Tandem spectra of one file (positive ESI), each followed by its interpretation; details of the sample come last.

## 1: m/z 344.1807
25-100% | 70.0655 [C4H8N+] 178.0725 [C9H10N2O2+•] 185.0922 [C8H13N2O3+]
0-25% | 61.0112 70.0290 [C3H4NO+] 71.0688 72.0811 [C4H10N+] 84.0809 [C5H10N+] 86.0966 [C5H12N+] 114.0914 [C6H12NO+] 116.0708 [C5H10NO2+] 129.1021 [C6H13N2O+] 130.0862 [C6H12NO2+] 139.0864 [C7H11N2O+] 145.0316 148.1121 [C10H14N+] 163.0425 167.0813 [C8H11N2O2+] 179.0747 213.0870 [C9H13N2O4+] 229.1549 [C11H21N2O3+] 344.1831 [precursor]
ID: Ion C15H26N3O6+, likely [M+H]+ of C15H25N3O6; structure open. Elutes at 81 s.
Structure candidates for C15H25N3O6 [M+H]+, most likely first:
Asp-Pro-Ile, CCC(C)C(NC(=O)C1CCCN1C(=O)C(N)CC(=O)O)C(=O)O, p=10%
none of these, p=90%

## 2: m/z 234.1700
25-100% | 156.1384 [C9H18NO+ (loss of C2H6O3)] 174.1489 [C9H20NO2+ (loss of C2H4O2)] 216.1596 [C11H22NO3+ (loss of H2O)] 234.1700 [precursor]
0-25% | 62.0605 [C2H8NO+] 69.0703 [C5H9+] 70.0654 [C4H8N+] 72.0447 [C3H6NO+] 72.0811 [C4H10N+] 74.0603 [C3H8NO+] 84.0810 [C5H10N+] 86.0966 [C5H12N+] 93.0700 [C7H9+] 95.0855 [C7H11+] 112.1121 [C7H14N+] 129.1022 132.0655 [C5H10NO3+] 144.0808 153.0909 [C9H13O2+ (loss of C2H11NO2)] 157.1417 175.1522 217.1626
ID: Ion C11H24NO4+, likely [M+H]+ of C11H23NO4; structure open. Elutes at 102 s.
Structure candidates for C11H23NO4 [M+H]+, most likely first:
CCCCCC(O)C(CC(=O)O)NCCO (in silico), p=11%
none of these, p=89%

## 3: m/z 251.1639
25-100% | 81.0701 [C6H9+] 93.0699 [C7H9+] 95.0855 [C7H11+] 104.0342 105.0699 [C8H9+] 107.0491 [C7H7O+] 107.0855 [C8H11+] 109.1012 [C8H13+] 119.0855 [C9H11+] 133.1012 145.1012 [C11H13+] 147.1168 [C11H15+] 173.1325 [C13H17+ (loss of C2H6O3)] 187.1481 193.1221 205.1587 [C14H21O+ (loss of CH2O2)] 207.1380 233.1536 [C15H21O2+ (loss of H2O)] 251.1639 [precursor]
0-25% | 175.1118 [C12H15O+ (loss of C3H8O2)] 192.0654 215.1431 [C15H19O+ (loss of 2 H2O)]
ID: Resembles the [M+H-H2O]+ spectrum of 5-hydroxyculmorin (CC1(C)C(O)CCC2(C)C3C(O)CC2(C)C(O)C31, m/z 237.1849); the precursor differs by +O -H2. Ion formula C15H23O3+. The link is tentative. Elutes at 116 s.

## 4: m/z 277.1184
25-100% | 70.0654 [C4H8N+] 72.0811 [C4H10N+] 84.0809 [C5H10N+] 86.0966 [C5H12N+] 144.0808 [C10H10N+] 186.0914 [C12H12NO+ (loss of C2H5NO3)] 188.0706 [C11H10NO2+ (loss of C3H7NO2)] 213.1233 230.0813 [C13H12NO3+ (loss of CH5NO)] 277.1181 [precursor]
0-25% | 116.0707 [C5H10NO2+] 129.1022 [C6H13N2O+] 146.0599 [C9H8NO+] 156.0810 [C11H10N+] 168.0806 [C12H10N+] 187.0949 202.0862 [C12H12NO2+ (loss of C2H5NO2)] 204.1017 [C12H14NO2+ (loss of C2H3NO2)] 229.0970 [C13H13N2O2+ (loss of CH4O2)] 231.1129 [C13H15N2O2+ (loss of CH2O2)] 247.1075 [C13H15N2O3+ (loss of CH2O)] 260.0914 [C14H14NO4+ (loss of NH3)]
ID: Ion C14H17N2O4+, likely [M+H]+ of C14H16N2O4; structure open. Elutes at 100 s.

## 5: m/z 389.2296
25-100% | 84.0809 [C5H10N+] 128.0705 [C6H10NO2+] 130.0863 [C6H12NO2+] 142.0863 [C7H12NO2+] 203.1024 [C8H15N2O4+] 389.2286 [precursor]
0-25% | 56.0500 [C3H6N+] 70.0655 [C4H8N+] 72.0811 [C4H10N+] 82.0653 [C5H8N+] 85.0841 86.0965 [C5H12N+] 98.0964 [C6H12N+] 110.0714 116.0707 [C5H10NO2+] 120.0807 [C8H10N+] 129.0742 129.1023 [C6H13N2O+] 147.1127 [C6H15N2O2+] 186.0757 [C8H12NO4+] 204.1058 343.2239 [C17H31N2O5+ (loss of CH2O2)]
ID: Ion C18H33N2O7+, likely [M+H]+ of C18H32N2O7; structure open. Elutes at 96 s.

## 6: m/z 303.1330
25-100% | 86.0965 [C5H12N+] 195.0916 [C13H11N2+] 285.1230 [C16H17N2O3+ (loss of H2O)] 303.1334 [precursor]
0-25% | 70.0655 [C4H8N+] 72.0812 [C4H10N+] 84.0446 [C4H6NO+] 84.0809 [C5H10N+] 98.0966 [C6H12N+] 110.0712 116.0707 [C5H10NO2+] 120.0807 [C8H10N+] 130.0652 [C9H8N+] 130.0862 [C6H12NO2+] 132.1021 [C6H14NO2+] 144.1020 [C7H14NO2+] 157.1336 194.1178 [C11H16NO2+] 196.0951 207.0916 [C14H11N2+ (loss of C2H8O4)] 258.1349 286.1272
ID: Ion C16H19N2O4+, likely [M+H]+ of C16H18N2O4; structure open. Elutes at 102 s.
Structure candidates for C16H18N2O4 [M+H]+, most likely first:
Aspergillspin B, OCC(O)C(O)CC(O)c1nccc2c1[nH]c1ccccc12, p=52%
none of these, p=48%

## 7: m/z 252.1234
25-100% | 86.0602 [C4H8NO+] 107.0491 [C7H7O+]
0-25% | 70.0654 [C4H8N+] 72.0811 81.0700 84.0809 [C5H10N+] 86.0966 [C5H12N+] 87.0443 [C4H7O2+] 87.0635 91.0544 93.0700 104.0706 [C4H10NO2+] 104.1070 [C5H14NO+] 105.0691 120.0808 [C8H10N+] 121.0650 [C8H9O+] 123.0439 165.0552 206.1538 217.1232 235.1313 252.1211 [precursor]
ID: Ion C13H18NO4+, likely [M+H]+ of C13H17NO4; structure open. Elutes at 108 s.
Structure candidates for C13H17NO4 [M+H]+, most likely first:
O=C(O)CCCNC(=O)CCc1ccc(O)cc1 (in silico), p=17%
none of these, p=83%

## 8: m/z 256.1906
25-100% | 256.1904 [precursor]
0-25% | 84.0808 [C5H10N+] 96.0807 [C6H10N+] 220.1695 [C14H22NO+ (loss of 2 H2O)] 221.1730 238.1799 [C14H24NO2+ (loss of H2O)] 239.1833
ID: Ion C14H26NO3+, likely [M+H]+ of C14H25NO3; structure open. Elutes at 105 s.

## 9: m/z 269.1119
25-100% | 84.0809 [C5H10N+] 134.0964 [C9H12N+] 161.1074 [C10H13N2+] 178.0862 [C10H12NO2+ (loss of C2H5NO3)] 205.0973 [C11H13N2O2+ (loss of CH2O2 + H2O)]
0-25% | 70.0654 [C4H8N+] 72.0811 [C4H10N+] 81.0699 [C6H9+] 85.0649 [C5H9O+] 86.0966 [C5H12N+] 87.0554 [C3H7N2O+] 109.0647 [C7H9O+] 115.0501 [C4H7N2O2+] 127.0753 [C7H11O2+] 130.0865 [C6H12NO2+] 135.0999 179.0901 179.1181 [C10H15N2O+ (loss of C2H2O4)] 197.1284 [C10H17N2O2+ (loss of C2O3)] 206.1004 223.1078 [C11H15N2O3+ (loss of CH2O2)] 269.1128 [precursor]
ID: Ion C12H17N2O5+, likely [M+H]+ of C12H16N2O5; structure open. Elutes at 99 s.
Structure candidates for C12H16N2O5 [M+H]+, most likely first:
NC(CCCCn1c(C=O)ccc1C(=O)O)C(=O)O (in silico), p=18%
none of these, p=82%

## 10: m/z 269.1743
25-100% | 95.0855 [C7H11+] 133.1011 135.0804 [C9H11O+] 173.1324 [C13H17+ (loss of C2H8O4)] 179.1066 [C11H15O2+ (loss of C4H10O2)] 191.1429 [C13H19O+ (loss of C2H6O3)] 193.1221 [C12H17O2+ (loss of C3H8O2)] 233.1535 [C15H21O2+ (loss of 2 H2O)] 251.1639 [C15H23O3+ (loss of H2O)] 269.1743 [precursor]
0-25% | 81.0700 [C6H9+] 93.0699 [C7H9+] 107.0855 [C8H11+] 109.1012 [C8H13+] 119.0855 [C9H11+] 147.1168 [C11H15+] 151.1117 [C10H15O+] 163.1481 [C12H19+] 175.1118 [C12H15O+ (loss of C3H10O3)] 187.1480 [C14H19+ (loss of CH6O4)] 205.1586 [C14H21O+ (loss of CH2O2 + H2O)] 215.1432 [C15H19O+ (loss of 3 H2O)]
ID: Ion formula C15H25O4+; adduct and structure open. Elutes at 116 s.

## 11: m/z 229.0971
25-100% | 183.0917 [C12H11N2+ (loss of CH2O2)] 229.0971 [precursor]
0-25% | 70.0654 [C4H8N+] 71.0495 [C4H7O+] 72.0811 84.0809 86.0965 89.0420 93.0699 [C7H9+] 105.0699 [C8H9+] 130.0862 133.1012 141.0910 147.1171 165.1273 182.0836 182.1174 184.0958 188.0704 [C11H10NO2+ (loss of C2H3N)] 193.1229 211.0864 [C13H11N2O+ (loss of H2O)] 212.0899
ID: Ion C13H13N2O2+, likely [M+H]+ of C13H12N2O2; structure open. Elutes at 109 s.

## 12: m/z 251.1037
25-100% | 207.0764 [C10H11N2O3+ (loss of C2H4O)] 233.0922 [C12H13N2O3+ (loss of H2O)] 251.1027 [precursor]
0-25% | 70.0657 [C4H8N+] 72.0811 [C4H10N+] 84.0810 [C5H10N+] 86.0603 [C4H8NO+] 86.0966 104.1069 120.0806 [C8H10N+] 121.0760 [C7H9N2+] 123.0441 [C7H7O2+] 146.0964 [C10H12N+] 161.0709 [C9H9N2O+ (loss of C3H6O3)] 163.0864 [C9H11N2O+ (loss of C3H4O3)] 188.1069 189.0659 [C10H9N2O2+ (loss of C2H6O2)] 203.0815 [C11H11N2O2+ (loss of CH4O2)] 205.0972 [C11H13N2O2+ (loss of CH2O2)] 206.1168 234.0951 234.1142
ID: Ion formula C12H15N2O4+; adduct and structure open. Elutes at 83 s.

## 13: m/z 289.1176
25-100% | 170.0963 [C12H12N+] 216.1020 [C13H14NO2+ (loss of C2H3NO2)] 272.0914 [C15H14NO4+ (loss of NH3)]
0-25% | 70.0654 [C4H8N+] 72.0811 [C4H10N+] 84.0809 [C5H10N+] 86.0965 [C5H12N+] 129.1019 144.0810 [C10H10N+] 171.1001 180.0806 [C13H10N+] 188.0706 [C11H10NO2+] 198.0914 [C13H12NO+ (loss of C2H5NO3)] 210.0913 [C14H12NO+ (loss of CH5NO3)] 217.1052 226.0871 [C14H12NO2+ (loss of CH5NO2)] 227.0849 235.1334 245.0954 272.1860 273.0953 289.1180 [precursor]
ID: Ion C15H17N2O4+, likely [M+H]+ of C15H16N2O4; structure open. Elutes at 115 s.
Structure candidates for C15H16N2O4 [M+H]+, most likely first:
O=C(O)CCC1NC(C(=O)O)Cc2c1[nH]c1ccccc21, p=38%
none of these, p=62%

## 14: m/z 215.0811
25-100% | 169.0760 [C11H9N2+ (loss of CH2O2)] 215.0815 [precursor]
0-25% | 70.0654 84.0809 86.0965 154.1226 170.0797 197.0704
ID: Ion C12H11N2O2+, likely [M+H]+ of C12H10N2O2; structure open. Elutes at 97 s.
Structure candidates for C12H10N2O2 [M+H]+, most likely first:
4,9-dihydro-3H-pyrido[3,4-b]indole-3-carboxylic acid, O=C(O)C1Cc2c([nH]c3ccccc23)C=N1, p=48%
none of these, p=52%

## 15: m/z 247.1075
25-100% | 156.0809 [C11H10N+ (loss of C2H5NO3)] 230.0812 [C13H12NO3+ (loss of NH3)]
0-25% | 84.0809 [C5H10N+] 124.0871 130.0651 [C9H8N+] 132.0808 [C9H10N+] 144.0808 [C10H10N+] 146.0603 [C9H8NO+] 155.1179 157.0843 160.0758 [C10H10NO+ (loss of C3H5NO2)] 168.0808 [C12H10N+ (loss of CH5NO3)] 170.0599 [C11H8NO+ (loss of C2H7NO2)] 174.0913 [C11H12NO+ (loss of C2H3NO2)] 184.0758 [C12H10NO+ (loss of CH5NO2)] 188.0707 [C11H10NO2+ (loss of C2H5NO)] 201.1022 [C12H13N2O+ (loss of CH2O2)] 202.0865 [C12H12NO2+ (loss of CH3NO)] 212.0708 [C13H10NO2+ (loss of H2O + NH3)] 229.0972 [C13H13N2O2+ (loss of H2O)] 231.0849 247.1086 [precursor]
ID: Ion C13H15N2O3+, likely [M+H]+ of C13H14N2O3; structure open. Elutes at 85 s.
Structure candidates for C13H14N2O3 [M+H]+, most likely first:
O=C(O)C1Cc2c([nH]c3ccccc23)C(CO)N1, p=43%
2-amino-5-(1H-indol-3-yl)-4-oxopentanoic acid, NC(CC(=O)Cc1c[nH]c2ccccc12)C(=O)O, p=4%
none of these, p=53%

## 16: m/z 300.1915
25-100% | 70.0654 [C4H8N+] 84.0809 [C5H10N+] 86.0965 [C5H12N+] 114.0663 [C4H8N3O+] 116.0706 [C5H10NO2+] 157.1335 [C8H17N2O+]
0-25% | 72.0811 [C4H10N+] 84.0445 [C4H6NO+] 89.0598 102.0552 [C4H8NO2+] 130.0497 [C5H8NO3+] 130.0859 [C6H12NO2+] 133.0857 141.1024 [C7H13N2O+] 152.0454 [C6H6N3O2+] 158.1177 [C8H16NO2+] 166.0322 168.0768 [C7H10N3O2+] 169.0973 [C8H13N2O2+] 173.0922 [C7H13N2O3+] 295.0938 300.1897 [precursor]
ID: Ion C14H26N3O4+, likely [M+H]+ of C14H25N3O4; structure open. Elutes at 91 s.
Structure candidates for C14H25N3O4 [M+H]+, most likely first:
Ala-Ile-Pro, CCC(C)C(NC(=O)C(C)N)C(=O)N1CCCC1C(=O)O, p=50%
Ala-Leu-Pro, CC(C)CC(NC(=O)C(C)N)C(=O)N1CCCC1C(=O)O, p=4%
Leu-Ala-Pro, CC(C)CC(N)C(=O)NC(C)C(=O)N1CCCC1C(=O)O, p=3%
none of these, p=43%

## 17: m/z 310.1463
25-100% | 146.0270 [C5H8NO2S+] 310.1463 [precursor]
0-25% | 100.0215 [C4H6NS+] 105.0004 [C3H5O2S+] 147.0307 264.1416
ID: Formula only (level 4): C16H23NO3S, [M+H]+. Elutes at 99 s.

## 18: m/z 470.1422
25-100% | 295.0932 341.0996 [C15H13N6O4+]
0-25% | 70.0655 [C4H8N+] 72.0809 84.0809 86.0965 110.0715 116.0707 120.0444 [C7H6NO+] 176.0567 [C7H6N5O+] 296.0969 313.1036 314.1064 342.1022
ID: Ion C20H20N7O7+, likely [M+H]+ of C20H19N7O7; structure open. Elutes at 93 s.
Structure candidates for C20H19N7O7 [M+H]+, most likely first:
N=c1nc(O)c2nc(CN(C=O)c3ccc(C(=O)NC(CCC(=O)O)C(=O)O)cc3)cnc2[nH]1, p=45%
none of these, p=55%

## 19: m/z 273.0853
25-100% | 84.0809 [C5H10N+] 273.0844 [precursor]
0-25% | 70.0655 [C4H8N+] 72.0812 [C4H10N+] 84.0446 [C4H6NO+] 85.0400 [C3H5N2O+] 86.0966 88.0395 [C3H6NO2+] 100.0759 [C5H10NO+] 114.0663 114.0912 [C6H12NO+] 116.0708 [C5H10NO2+] 120.0808 [C8H10N+] 128.0703 [C6H10NO2+] 129.1024 130.0861 [C6H12NO2+] 142.1225 157.0497 [C7H9O4+] 174.0877 213.1235 232.9284 256.1909
ID: Ion formula C12H14N2NaO4+; adduct and structure open. This ion alone may not settle the call. Elutes at 82 s.

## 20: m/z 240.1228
25-100% | 194.1176 [C11H16NO2+ (loss of CH2O2)] 240.1229 [precursor]
0-25% | 69.0701 82.0652 [C5H8N+] 84.0809 [C5H10N+] 86.0964 126.0550 [C6H8NO2+] 130.0861 138.0547 148.1120 [C10H14N+ (loss of C2H4O4)] 152.0698 163.0752 [C10H11O2+ (loss of C2H7NO2)] 175.1232 176.1272 194.0812 [C10H12NO3+ (loss of C2H6O)] 195.1214 195.1490 197.0446 197.0916 211.1442 221.1288 222.1124 [C12H16NO3+ (loss of H2O)]
ID: Ion C12H18NO4+, likely [M+H]+ of C12H17NO4; structure open. Class: Carboxylic acids and derivatives. Elutes at 115 s.

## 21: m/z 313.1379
25-100% | 208.0968 [C11H14NO3+] 210.1125 [C11H16NO3+] 236.0917 [C12H14NO4+ (loss of C2H7NO2)] 250.1072 [C13H16NO4+ (loss of CH5NO2)] 253.1181 [C12H17N2O4+ (loss of C2H4O2)] 260.0915 [C14H14NO4+ (loss of 2 H2O + NH3)] 278.1018 [C14H16NO5+ (loss of H2O + NH3)]
0-25% | 84.0799 [C5H10N+] 86.0955 164.1071 [C10H14NO+] 180.1019 [C10H14NO2+] 189.1022 [C11H13N2O+] 209.1003 211.1162 234.1120 235.1078 [C12H15N2O3+ (loss of C2H6O3)] 237.0950 251.1109 254.1216 261.0949 277.1177 [C14H17N2O4+ (loss of 2 H2O)] 279.1052
ID: Ion formula C14H21N2O6+; adduct and structure open. Class: Carboxylic acids and derivatives. Elutes at 115 s.

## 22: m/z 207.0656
25-100% | 117.0700 [C9H9+ (loss of C2H2O4)] 149.0598 [C9H9O2+ (loss of C2H2O2)] 161.0598 [C10H9O2+ (loss of CH2O2)] 162.0538 179.0703 [C10H11O3+ (loss of CO)]
0-25% | 58.0657 84.0810 84.9599 86.0601 87.0441 [C4H7O2+] 91.0542 [C7H7+] 105.0700 [C8H9+] 119.0854 [C9H11+ (loss of C2O4)] 123.0440 [C7H7O2+ (loss of C4H4O2)] 133.0647 [C9H9O+ (loss of C2H2O3)] 134.0602 147.0806 151.0754 [C9H11O2+ (loss of C2O2)] 161.0961 184.9694 189.0543 [C11H9O3+ (loss of H2O)] 190.1070
ID: Formula only (level 4): ion C11H11O4+; adduct uncertain. Elutes at 83 s.

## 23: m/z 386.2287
25-100% | 110.0713 [C5H8N3+] 386.2287 [precursor]
0-25% | 70.0655 72.0811 83.0605 [C4H7N2+] 84.0809 86.0965 95.0604 [C5H7N2+] 97.0648 111.0746 112.0869 [C5H10N3+] 113.0709 116.0705 156.0768 [C6H10N3O2+] 157.0804 340.2232 [C17H30N3O4+ (loss of CH2O2)] 341.2295 342.2405 [C17H32N3O4+ (loss of CO2)]
ID: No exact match. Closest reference: a known compound, CCCCCC(C)NC(Cc1cnc[nH]1)C(=O)O ([M+H]+ 254.1863), shifted by +132.0423 (+C5H8O4). So [M+H]+ of C18H31N3O6. The scaffold is a hypothesis. Elutes at 90 s.

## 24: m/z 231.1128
25-100% | 158.0965 [C11H12N+ (loss of C2H3NO2)] 188.0706 [C11H10NO2+ (loss of C2H5N)] 214.0863 [C13H12NO2+ (loss of NH3)]
0-25% | 72.0810 74.0239 [C2H4NO2+] 84.0445 84.0809 85.0649 86.0966 102.0550 [C4H8NO2+] 130.0499 130.0652 [C9H8N+] 144.0807 [C10H10N+ (loss of C3H5NO2)] 146.0601 [C9H8NO+ (loss of C4H7NO)] 148.0603 154.0651 [C11H8N+ (loss of C2H7NO2)] 159.1003 168.0808 [C12H10N+ (loss of CH5NO2)] 169.0846 189.0739 215.0899 231.1127 [precursor]
ID: [M+H]+ of C13H14N2O2. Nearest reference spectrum Tetrahydroharman-3-carboxylic acid, CC1NC(C(=O)O)Cc2c1[nH]c1ccccc21; the fit is partial, so an isomer is as likely. Elutes at 100 s.

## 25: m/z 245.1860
25-100% | 85.0398 [C3H5N2O+] 86.0965 [C5H12N+]
0-25% | 70.0654 84.0809 [C5H10N+] 87.0998 105.0698 129.1023 132.1019 [C6H14NO2+] 185.1285 199.1806 210.1489 [C12H20NO2+ (loss of H2O + NH3)] 228.1594 [C12H22NO3+ (loss of NH3)] 245.1859 [precursor]
ID: Ion C12H25N2O3+, likely [M+H]+ of C12H24N2O3; structure open. Elutes at 103 s.
Structure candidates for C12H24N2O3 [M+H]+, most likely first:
H-Leu-Ile-OH, CCC(C)C(NC(=O)C(N)CC(C)C)C(=O)O, p=8%
Leucylleucine, CC(C)CC(N)C(=O)NC(CC(C)C)C(=O)O, p=5%
none of these, p=87%

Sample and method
Source: Mus musculus
Mass spectrometer: Q Exactive
Study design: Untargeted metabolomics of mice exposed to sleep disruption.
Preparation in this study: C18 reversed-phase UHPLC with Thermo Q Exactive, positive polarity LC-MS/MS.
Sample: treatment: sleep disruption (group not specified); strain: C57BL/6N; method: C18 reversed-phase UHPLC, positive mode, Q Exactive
Project: ONR MouseStudy
Tags: Sleep disruption
